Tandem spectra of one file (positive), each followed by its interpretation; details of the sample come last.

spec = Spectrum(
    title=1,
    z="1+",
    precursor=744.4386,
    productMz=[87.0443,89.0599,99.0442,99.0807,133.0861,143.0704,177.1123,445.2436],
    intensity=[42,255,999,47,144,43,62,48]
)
Likely formula C34H62O16 ([M+NH4]+, ion C34H66NO16+). (p = 0.99). Retention time: 505 s.
Peak assignments: 177.1123: C8H17O4+; 143.0704: C7H11O3+; 133.0861: C6H13O3+; 99.0807: C6H11O+; 99.0442: C5H7O2+; 89.0599: C4H9O2+; 87.0443: C4H7O2+

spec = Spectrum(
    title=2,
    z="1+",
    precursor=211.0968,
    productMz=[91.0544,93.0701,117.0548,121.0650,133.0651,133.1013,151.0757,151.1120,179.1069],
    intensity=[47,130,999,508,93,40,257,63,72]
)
Ion formula C11H15O4+; adduct and structure open. Likely class: Phenol ethers. (p = 1.00). Retention time: 455 s.
Peak assignments: 151.0757: C9H11O2+ (loss of C2H4O2); 133.1013: C10H13+ (loss of CH2O4); 133.0651: C9H9O+ (loss of C2H6O3); 121.0650: C8H9O+ (loss of C3H6O3); 117.0548: C5H9O3+ (loss of C6H6O); 93.0701: C7H9+ (loss of C4H6O4); 91.0544: C7H7+ (loss of C4H8O4)

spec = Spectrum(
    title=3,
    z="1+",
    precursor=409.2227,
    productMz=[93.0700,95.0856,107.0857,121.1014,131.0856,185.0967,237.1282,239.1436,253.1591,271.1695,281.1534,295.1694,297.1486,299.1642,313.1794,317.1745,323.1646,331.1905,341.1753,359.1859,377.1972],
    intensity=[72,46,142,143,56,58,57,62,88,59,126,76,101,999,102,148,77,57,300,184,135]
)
Likely formula C22H32O7 ([M+H]+, ion C22H33O7+). (p = 0.98). Retention time: 471 s.
Peak assignments: 377.1972: C21H29O6+ (loss of CH4O); 359.1859: C21H27O5+ (loss of CH6O2); 341.1753: C21H25O4+ (loss of CH8O3); 331.1905: C20H27O4+ (loss of C2H6O3); 323.1646: C21H23O3+ (loss of CH10O4); 317.1745: C19H25O4+ (loss of C3H8O3); 313.1794: C20H25O3+ (loss of C2H8O4); 299.1642: C19H23O3+ (loss of C3H10O4); 297.1486: C19H21O3+ (loss of C3H12O4); 295.1694: C20H23O2+ (loss of C2H10O5); 281.1534: C19H21O2+ (loss of C3H12O5); 271.1695: C18H23O2+ (loss of C4H10O5); 185.0967: C13H13O+; 131.0856: C10H11+; 121.1014: C9H13+; 107.0857: C8H11+; 95.0856: C7H11+; 93.0700: C7H9+

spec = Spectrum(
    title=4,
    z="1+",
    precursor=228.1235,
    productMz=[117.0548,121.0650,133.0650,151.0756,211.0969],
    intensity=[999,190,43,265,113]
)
Ion formula C11H18NO4+; adduct and structure open. Likely class: Phenol ethers. (p = 1.00). Retention time: 456 s.
Peak assignments: 211.0969: C11H15O4+ (loss of NH3); 151.0756: C9H11O2+ (loss of C2H7NO2); 133.0650: C9H9O+ (loss of C2H9NO3); 121.0650: C8H9O+ (loss of C3H9NO3); 117.0548: C5H9O3+ (loss of C6H9NO)

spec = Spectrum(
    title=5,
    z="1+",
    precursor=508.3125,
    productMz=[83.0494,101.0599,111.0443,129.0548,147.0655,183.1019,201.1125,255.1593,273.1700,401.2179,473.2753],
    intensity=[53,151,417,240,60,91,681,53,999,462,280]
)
Likely formula C24H42O10 ([M+NH4]+, ion C24H46NO10+). (p = 0.99). Retention time: 525 s.
Structure candidates for C24H42O10 [M+NH4]+, most likely first: O=C(CCCCC(=O)OCCCCOC(=O)CCCCC(=O)OCCCCO)OCCCCO: 0.40; something else: 0.60
Peak assignments: 473.2753: C24H41O9+ (loss of H2O + NH3); 273.1700: C14H25O5+; 255.1593: C14H23O4+; 201.1125: C10H17O4+; 183.1019: C10H15O3+; 147.0655: C6H11O4+; 129.0548: C6H9O3+; 111.0443: C6H7O2+; 101.0599: C5H9O2+; 83.0494: C5H7O+

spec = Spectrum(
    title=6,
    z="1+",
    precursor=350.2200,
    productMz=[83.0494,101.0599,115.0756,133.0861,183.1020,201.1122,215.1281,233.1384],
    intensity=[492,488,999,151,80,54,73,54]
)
Likely formula C16H28O7 ([M+NH4]+, ion C16H32NO7+). (p = 0.99). Retention time: 526 s.
Peak assignments: 233.1384: C11H21O5+ (loss of C5H11NO2); 215.1281: C11H19O4+ (loss of C5H13NO3); 201.1122: C10H17O4+ (loss of C6H15NO3); 183.1020: C10H15O3+ (loss of C6H17NO4); 133.0861: C6H13O3+; 115.0756: C6H11O2+; 101.0599: C5H9O2+; 83.0494: C5H7O+

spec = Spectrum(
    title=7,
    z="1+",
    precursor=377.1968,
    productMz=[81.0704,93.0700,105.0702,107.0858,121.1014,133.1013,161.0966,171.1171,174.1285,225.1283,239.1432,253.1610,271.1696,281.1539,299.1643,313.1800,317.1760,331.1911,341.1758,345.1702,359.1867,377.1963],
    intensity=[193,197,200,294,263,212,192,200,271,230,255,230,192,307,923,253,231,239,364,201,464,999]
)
Ion formula C21H29O6+; adduct and structure open. (p = 1.00). Retention time: 474 s.
Peak assignments: 377.1963: precursor; 359.1867: C21H27O5+ (loss of H2O); 345.1702: C20H25O5+ (loss of CH4O); 341.1758: C21H25O4+ (loss of 2 H2O); 331.1911: C20H27O4+ (loss of CH2O2); 317.1760: C19H25O4+ (loss of C2H4O2); 313.1800: C20H25O3+ (loss of CH2O2 + H2O); 299.1643: C19H23O3+ (loss of C2H6O3); 281.1539: C19H21O2+ (loss of C2H8O4); 271.1696: C18H23O2+ (loss of C3H6O4); 239.1432: C17H19O+ (loss of C4H10O5); 225.1283: C16H17O+ (loss of C5H12O5); 171.1171: C13H15+; 161.0966: C11H13O+; 133.1013: C10H13+; 121.1014: C9H13+; 107.0858: C8H11+; 105.0702: C8H9+; 93.0700: C7H9+; 81.0704: C6H9+

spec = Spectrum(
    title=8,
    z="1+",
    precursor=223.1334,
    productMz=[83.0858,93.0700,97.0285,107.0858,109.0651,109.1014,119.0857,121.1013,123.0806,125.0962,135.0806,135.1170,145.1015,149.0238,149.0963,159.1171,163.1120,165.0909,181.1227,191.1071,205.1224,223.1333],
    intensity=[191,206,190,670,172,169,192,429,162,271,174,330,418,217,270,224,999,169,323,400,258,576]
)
Ion formula C13H19O3+; adduct and structure open. (p = 1.00). Retention time: 498 s.
Peak assignments: 223.1333: precursor; 205.1224: C13H17O2+ (loss of H2O); 191.1071: C12H15O2+ (loss of CH4O); 181.1227: C11H17O2+ (loss of C2H2O); 165.0909: C10H13O2+ (loss of C3H6O); 163.1120: C11H15O+ (loss of C2H4O2); 159.1171: C12H15+ (loss of CH2O2 + H2O); 149.0963: C10H13O+ (loss of C3H6O2); 145.1015: C11H13+ (loss of C2H6O3); 135.1170: C10H15+ (loss of C3H4O3); 135.0806: C9H11O+ (loss of C4H8O2); 125.0962: C8H13O+ (loss of C5H6O2); 123.0806: C8H11O+ (loss of C5H8O2); 121.1013: C9H13+ (loss of C4H6O3); 119.0857: C9H11+ (loss of C4H8O3); 109.1014: C8H13+ (loss of C5H6O3); 109.0651: C7H9O+ (loss of C6H10O2); 107.0858: C8H11+ (loss of C5H8O3); 97.0285: C5H5O2+ (loss of C8H14O); 93.0700: C7H9+ (loss of C6H10O3); 83.0858: C6H11+ (loss of C7H8O3)

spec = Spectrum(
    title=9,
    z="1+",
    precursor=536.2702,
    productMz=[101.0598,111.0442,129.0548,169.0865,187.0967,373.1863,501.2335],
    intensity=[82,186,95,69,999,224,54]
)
Likely formula C24H38O12 ([M+NH4]+, ion C24H42NO12+). Likely class: Carboxylic acids and derivatives. (p = 0.98). Retention time: 493 s.
Peak assignments: 501.2335: C24H37O11+ (loss of H2O + NH3); 373.1863: C18H29O8+ (loss of C6H13NO4); 187.0967: C9H15O4+; 169.0865: C9H13O3+; 129.0548: C6H9O3+; 111.0442: C6H7O2+; 101.0598: C5H9O2+

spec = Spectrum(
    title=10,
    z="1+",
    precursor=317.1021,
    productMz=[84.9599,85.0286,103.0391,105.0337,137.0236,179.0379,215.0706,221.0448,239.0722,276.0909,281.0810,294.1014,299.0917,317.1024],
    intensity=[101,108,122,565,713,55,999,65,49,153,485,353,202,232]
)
Likely formula C17H16O6 ([M+H]+, ion C17H17O6+). Likely class: Benzene and substituted derivatives. (p = 0.95). Retention time: 469 s.
Peak assignments: 317.1024: precursor; 299.0917: C17H15O5+ (loss of H2O); 281.0810: C17H13O4+ (loss of 2 H2O); 221.0448: C11H9O5+ (loss of C6H8O); 215.0706: C13H11O3+ (loss of C4H6O3); 137.0236: C7H5O3+ (loss of C10H12O3); 105.0337: C7H5O+; 103.0391: C4H7O3+; 85.0286: C4H5O2+

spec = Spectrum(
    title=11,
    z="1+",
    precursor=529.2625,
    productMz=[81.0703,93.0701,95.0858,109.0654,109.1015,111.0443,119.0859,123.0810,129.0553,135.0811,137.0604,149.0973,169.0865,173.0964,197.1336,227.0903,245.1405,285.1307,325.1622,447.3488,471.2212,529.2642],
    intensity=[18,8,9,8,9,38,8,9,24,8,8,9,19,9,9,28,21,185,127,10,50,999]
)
Likely formula C24H42O11 ([M+Na]+, ion C24H42NaO11+). Another ion of the same compound would help confirm this. (p = 0.91). Retention time: 480 s.
Peak assignments: 529.2642: precursor; 471.2212: C21H36NaO10+ (loss of C3H6O); 325.1622: C15H26NaO6+; 285.1307: C12H22NaO6+; 227.0903: C9H16NaO5+; 197.1336: C15H17+; 173.0964: C12H13O+; 169.0865: C9H13O3+; 149.0973: C10H13O+; 137.0604: C8H9O2+; 135.0811: C9H11O+; 129.0553: C6H9O3+; 123.0810: C8H11O+; 119.0859: C9H11+; 111.0443: C6H7O2+; 109.1015: C8H13+; 109.0654: C7H9O+; 95.0858: C7H11+; 93.0701: C7H9+; 81.0703: C6H9+

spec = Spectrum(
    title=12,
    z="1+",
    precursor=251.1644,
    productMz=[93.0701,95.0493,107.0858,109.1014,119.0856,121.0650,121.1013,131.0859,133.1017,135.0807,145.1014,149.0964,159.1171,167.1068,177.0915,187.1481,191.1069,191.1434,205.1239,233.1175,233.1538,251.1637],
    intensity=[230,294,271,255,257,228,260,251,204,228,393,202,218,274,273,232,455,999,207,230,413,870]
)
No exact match. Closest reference: artemisinin, CC1CCC2C(C)C(=O)OC3OC4(C)CCC1C32OO4 ([M+H-H2O]+ 265.1434), shifted by -13.9793 (+H2 -O). Ion formula C15H23O3+. Treat the relationship as a lead only. Retention time: 467 s.
Peak assignments: 251.1637: precursor; 233.1538: C15H21O2+ (loss of H2O); 191.1434: C13H19O+ (loss of C2H4O2); 191.1069: C12H15O2+ (loss of C3H8O); 187.1481: C14H19+ (loss of CH2O2 + H2O); 177.0915: C11H13O2+ (loss of C4H10O); 159.1171: C12H15+ (loss of C3H8O3); 149.0964: C10H13O+ (loss of C5H10O2); 145.1014: C11H13+ (loss of C4H10O3); 135.0807: C9H11O+ (loss of C6H12O2); 133.1017: C10H13+ (loss of C5H10O3); 131.0859: C10H11+ (loss of C5H12O3); 121.1013: C9H13+ (loss of C6H10O3); 121.0650: C8H9O+ (loss of C7H14O2); 119.0856: C9H11+ (loss of C6H12O3); 109.1014: C8H13+ (loss of C7H10O3); 107.0858: C8H11+ (loss of C7H12O3); 95.0493: C6H7O+ (loss of C9H16O2); 93.0701: C7H9+ (loss of C8H14O3)

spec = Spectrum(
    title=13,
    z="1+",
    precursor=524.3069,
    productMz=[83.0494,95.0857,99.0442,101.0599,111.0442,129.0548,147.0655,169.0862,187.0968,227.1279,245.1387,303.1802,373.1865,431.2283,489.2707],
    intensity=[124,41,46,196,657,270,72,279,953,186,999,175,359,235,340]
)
Likely formula C24H42O11 ([M+NH4]+, ion C24H46NO11+). (p = 0.98). Retention time: 480 s.
Peak assignments: 489.2707: C24H41O10+ (loss of H2O + NH3); 431.2283: C21H35O9+ (loss of C3H11NO2); 303.1802: C15H27O6+; 245.1387: C12H21O5+; 227.1279: C12H19O4+; 187.0968: C9H15O4+; 169.0862: C9H13O3+; 147.0655: C6H11O4+; 129.0548: C6H9O3+; 111.0442: C6H7O2+; 101.0599: C5H9O2+; 99.0442: C5H7O2+; 95.0857: C7H11+; 83.0494: C5H7O+

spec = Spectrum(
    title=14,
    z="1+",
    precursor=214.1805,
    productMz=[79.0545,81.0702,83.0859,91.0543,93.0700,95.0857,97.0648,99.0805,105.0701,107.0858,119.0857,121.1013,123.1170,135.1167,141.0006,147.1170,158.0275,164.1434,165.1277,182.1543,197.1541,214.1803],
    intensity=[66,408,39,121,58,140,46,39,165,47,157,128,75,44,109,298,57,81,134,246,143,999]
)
Ion formula C12H24NO2+; adduct and structure open. (p = 1.00). Retention time: 460 s.
Peak assignments: 214.1803: precursor; 197.1541: C12H21O2+ (loss of NH3); 182.1543: C11H20NO+ (loss of CH4O); 165.1277: C11H17O+ (loss of CH7NO); 164.1434: C11H18N+ (loss of CH6O2); 147.1170: C11H15+ (loss of CH9NO2); 135.1167: C10H15+ (loss of C2H9NO2); 123.1170: C9H15+ (loss of C3H9NO2); 121.1013: C9H13+ (loss of C3H11NO2); 119.0857: C9H11+ (loss of C3H13NO2); 107.0858: C8H11+ (loss of C4H13NO2); 105.0701: C8H9+ (loss of C4H15NO2); 99.0805: C6H11O+ (loss of C6H13NO); 97.0648: C6H9O+ (loss of C6H15NO); 95.0857: C7H11+ (loss of C5H13NO2); 93.0700: C7H9+ (loss of C5H15NO2); 91.0543: C7H7+ (loss of C5H17NO2); 83.0859: C6H11+ (loss of C6H13NO2); 81.0702: C6H9+ (loss of C6H15NO2); 79.0545: C6H7+ (loss of C6H17NO2)

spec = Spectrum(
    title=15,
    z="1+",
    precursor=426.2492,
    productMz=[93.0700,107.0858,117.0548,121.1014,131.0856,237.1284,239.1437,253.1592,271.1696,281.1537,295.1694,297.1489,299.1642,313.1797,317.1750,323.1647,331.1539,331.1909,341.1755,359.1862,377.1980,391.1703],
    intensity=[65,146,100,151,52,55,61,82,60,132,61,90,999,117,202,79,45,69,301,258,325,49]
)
Likely formula C22H32O7 ([M+NH4]+, ion C22H36NO7+). (p = 0.98). Retention time: 472 s.
Peak assignments: 377.1980: C21H29O6+ (loss of CH7NO); 359.1862: C21H27O5+ (loss of CH9NO2); 341.1755: C21H25O4+ (loss of CH11NO3); 331.1909: C20H27O4+ (loss of C2H9NO3); 331.1539: C19H23O5+ (loss of C3H13NO2); 323.1647: C21H23O3+ (loss of CH13NO4); 317.1750: C19H25O4+ (loss of C3H11NO3); 313.1797: C20H25O3+ (loss of C2H11NO4); 299.1642: C19H23O3+ (loss of C3H13NO4); 297.1489: C19H21O3+ (loss of C3H15NO4); 295.1694: C20H23O2+ (loss of C2H13NO5); 281.1537: C19H21O2+ (loss of C3H15NO5); 131.0856: C10H11+; 121.1014: C9H13+; 117.0548: C5H9O3+; 107.0858: C8H11+; 93.0700: C7H9+

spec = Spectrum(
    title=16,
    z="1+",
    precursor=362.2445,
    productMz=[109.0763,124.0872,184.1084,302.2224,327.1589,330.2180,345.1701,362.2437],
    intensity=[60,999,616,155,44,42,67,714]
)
Tentative composition C20H32N3O3+. (p = 0.54). Retention time: 482 s.
Peak assignments: 362.2437: precursor; 330.2180: C19H28N3O2+ (loss of CH4O); 302.2224: C18H28N3O+ (loss of C2H4O2); 184.1084: C8H14N3O2+ (loss of C12H18O); 124.0872: C6H10N3+; 109.0763: C6H9N2+

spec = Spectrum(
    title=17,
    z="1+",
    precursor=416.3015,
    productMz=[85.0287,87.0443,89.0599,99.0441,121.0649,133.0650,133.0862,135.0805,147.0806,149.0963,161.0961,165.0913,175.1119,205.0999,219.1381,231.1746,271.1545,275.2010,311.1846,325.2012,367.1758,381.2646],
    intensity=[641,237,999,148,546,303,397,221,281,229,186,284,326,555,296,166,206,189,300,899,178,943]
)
Likely formula C22H38O6 ([M+NH4]+, ion C22H42NO6+). (p = 0.95). Retention time: 526 s.
Peak assignments: 381.2646: C22H37O5+ (loss of H2O + NH3); 271.1545: C14H23O5+ (loss of C8H19NO); 219.1381: C14H19O2+ (loss of C8H23NO4); 175.1119: C12H15O+; 165.0913: C10H13O2+; 161.0961: C11H13O+; 149.0963: C10H13O+; 147.0806: C10H11O+; 135.0805: C9H11O+; 133.0650: C9H9O+; 121.0649: C8H9O+; 99.0441: C5H7O2+; 87.0443: C4H7O2+; 85.0287: C4H5O2+

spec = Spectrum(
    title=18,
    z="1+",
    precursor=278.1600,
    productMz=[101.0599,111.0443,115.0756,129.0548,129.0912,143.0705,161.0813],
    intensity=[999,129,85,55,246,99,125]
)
Ion formula C12H24NO6+; adduct and structure open. (p = 1.00). Retention time: 473 s.
Peak assignments: 161.0813: C7H13O4+ (loss of C5H11NO2); 143.0705: C7H11O3+ (loss of C5H13NO3); 129.0912: C7H13O2+ (loss of C5H11NO4); 129.0548: C6H9O3+ (loss of C6H15NO3); 115.0756: C6H11O2+ (loss of C6H13NO4); 111.0443: C6H7O2+ (loss of C6H17NO4); 101.0599: C5H9O2+ (loss of C7H15NO4)

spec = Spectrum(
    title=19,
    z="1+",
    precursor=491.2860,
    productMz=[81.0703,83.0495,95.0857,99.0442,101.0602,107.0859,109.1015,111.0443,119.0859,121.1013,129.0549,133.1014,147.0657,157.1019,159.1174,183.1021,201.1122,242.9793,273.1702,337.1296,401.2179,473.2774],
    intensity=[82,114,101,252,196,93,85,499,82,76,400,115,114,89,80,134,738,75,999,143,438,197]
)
Ion formula C24H43O10+; adduct and structure open. Likely class: Carboxylic acids and derivatives. (p = 1.00). Retention time: 526 s.
Peak assignments: 401.2179: C20H33O8+ (loss of C4H10O2); 273.1702: C14H25O5+; 201.1122: C10H17O4+; 183.1021: C10H15O3+; 159.1174: C12H15+; 157.1019: C12H13+; 147.0657: C6H11O4+; 133.1014: C10H13+; 129.0549: C6H9O3+; 121.1013: C9H13+; 119.0859: C9H11+; 111.0443: C6H7O2+; 109.1015: C8H13+; 107.0859: C8H11+; 101.0602: C5H9O2+; 99.0442: C5H7O2+; 95.0857: C7H11+; 83.0495: C5H7O+; 81.0703: C6H9+

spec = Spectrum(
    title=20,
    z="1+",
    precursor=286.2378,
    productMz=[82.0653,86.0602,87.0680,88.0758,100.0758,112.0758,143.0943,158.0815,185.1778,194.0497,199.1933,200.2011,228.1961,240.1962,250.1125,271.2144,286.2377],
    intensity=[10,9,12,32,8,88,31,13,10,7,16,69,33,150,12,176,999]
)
Tentative composition C16H32NO3+. (p = 0.75). Retention time: 456 s.
Peak assignments: 286.2377: precursor; 240.1962: C14H26NO2+ (loss of C2H6O); 228.1961: C13H26NO2+ (loss of C3H6O); 200.2011: C12H26NO+ (loss of C4H6O2); 158.0815: C7H12NO3+ (loss of C9H20); 112.0758: C6H10NO+ (loss of C10H22O2); 100.0758: C5H10NO+ (loss of C11H22O2); 88.0758: C4H10NO+ (loss of C12H22O2); 86.0602: C4H8NO+; 82.0653: C5H8N+

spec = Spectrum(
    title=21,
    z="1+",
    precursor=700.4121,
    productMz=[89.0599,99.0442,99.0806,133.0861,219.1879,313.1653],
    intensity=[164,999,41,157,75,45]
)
Likely formula C32H58O15 ([M+NH4]+, ion C32H62NO15+). (p = 0.98). Retention time: 511 s.
Peak assignments: 313.1653: C16H25O6+; 133.0861: C6H13O3+; 99.0806: C6H11O+; 99.0442: C5H7O2+; 89.0599: C4H9O2+

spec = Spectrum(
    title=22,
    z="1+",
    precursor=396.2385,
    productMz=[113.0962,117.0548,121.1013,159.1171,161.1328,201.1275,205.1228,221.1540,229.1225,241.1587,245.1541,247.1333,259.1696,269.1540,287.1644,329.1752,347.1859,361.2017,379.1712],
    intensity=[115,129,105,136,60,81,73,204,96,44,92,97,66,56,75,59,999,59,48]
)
Likely formula C21H30O6 ([M+NH4]+, ion C21H34NO6+). (p = 0.98). Retention time: 517 s.
Peak assignments: 361.2017: C21H29O5+ (loss of H2O + NH3); 347.1859: C20H27O5+ (loss of CH7NO); 329.1752: C20H25O4+ (loss of CH9NO2); 287.1644: C18H23O3+ (loss of C3H11NO3); 269.1540: C18H21O2+ (loss of C3H13NO4); 259.1696: C17H23O2+ (loss of C4H11NO4); 247.1333: C15H19O3+ (loss of C6H15NO3); 245.1541: C16H21O2+ (loss of C5H13NO4); 221.1540: C14H21O2+ (loss of C7H13NO4); 205.1228: C13H17O2+ (loss of C8H17NO4); 201.1275: C14H17O+ (loss of C7H17NO5); 161.1328: C12H17+; 159.1171: C12H15+; 121.1013: C9H13+; 117.0548: C5H9O3+; 113.0962: C7H13O+

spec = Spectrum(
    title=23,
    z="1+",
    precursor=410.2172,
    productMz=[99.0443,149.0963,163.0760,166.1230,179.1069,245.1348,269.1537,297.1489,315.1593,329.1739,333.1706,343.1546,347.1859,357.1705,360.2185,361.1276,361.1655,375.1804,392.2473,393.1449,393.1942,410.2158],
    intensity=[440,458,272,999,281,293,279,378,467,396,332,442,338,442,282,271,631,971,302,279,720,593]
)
Ion formula C21H32NO7+; adduct and structure open. (p = 0.99). Retention time: 454 s.
Peak assignments: 410.2158: precursor; 375.1804: C21H27O6+ (loss of H2O + NH3); 361.1655: C20H25O6+ (loss of CH7NO); 357.1705: C21H25O5+ (loss of 2 H2O + NH3); 347.1859: C20H27O5+ (loss of CH5NO2); 343.1546: C20H23O5+ (loss of CH9NO2); 333.1706: C19H25O5+ (loss of C2H7NO2); 315.1593: C19H23O4+ (loss of C2H9NO3); 297.1489: C19H21O3+ (loss of C2H11NO4); 269.1537: C18H21O2+ (loss of C3H11NO5); 179.1069: C11H15O2+; 166.1230: C10H16NO+; 163.0760: C10H11O2+; 149.0963: C10H13O+; 99.0443: C5H7O2+

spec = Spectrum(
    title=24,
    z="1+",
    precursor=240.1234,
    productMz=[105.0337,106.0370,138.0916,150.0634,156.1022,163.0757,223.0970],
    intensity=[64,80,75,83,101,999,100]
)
Ion formula C12H18NO4+; adduct and structure open. (p = 1.00). Retention time: 455 s.
Peak assignments: 223.0970: C12H15O4+ (loss of NH3); 163.0757: C10H11O2+ (loss of C2H7NO2); 156.1022: C8H14NO2+ (loss of C4H4O2); 105.0337: C7H5O+ (loss of C5H13NO3)

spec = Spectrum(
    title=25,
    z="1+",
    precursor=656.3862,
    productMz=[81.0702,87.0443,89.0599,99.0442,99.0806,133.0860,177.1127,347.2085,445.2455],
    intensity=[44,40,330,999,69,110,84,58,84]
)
Likely formula C30H54O14 ([M+NH4]+, ion C30H58NO14+). Likely class: Carboxylic acids and derivatives. (p = 0.98). Retention time: 500 s.
Peak assignments: 347.2085: C17H31O7+; 177.1127: C8H17O4+; 133.0860: C6H13O3+; 99.0806: C6H11O+; 99.0442: C5H7O2+; 89.0599: C4H9O2+; 87.0443: C4H7O2+; 81.0702: C6H9+

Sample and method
Source given for the study: environmental samples
MS platform: Q Exactive
Extract: solid-phase extraction (PPL)
Setting: coral reef, Moorea
Material: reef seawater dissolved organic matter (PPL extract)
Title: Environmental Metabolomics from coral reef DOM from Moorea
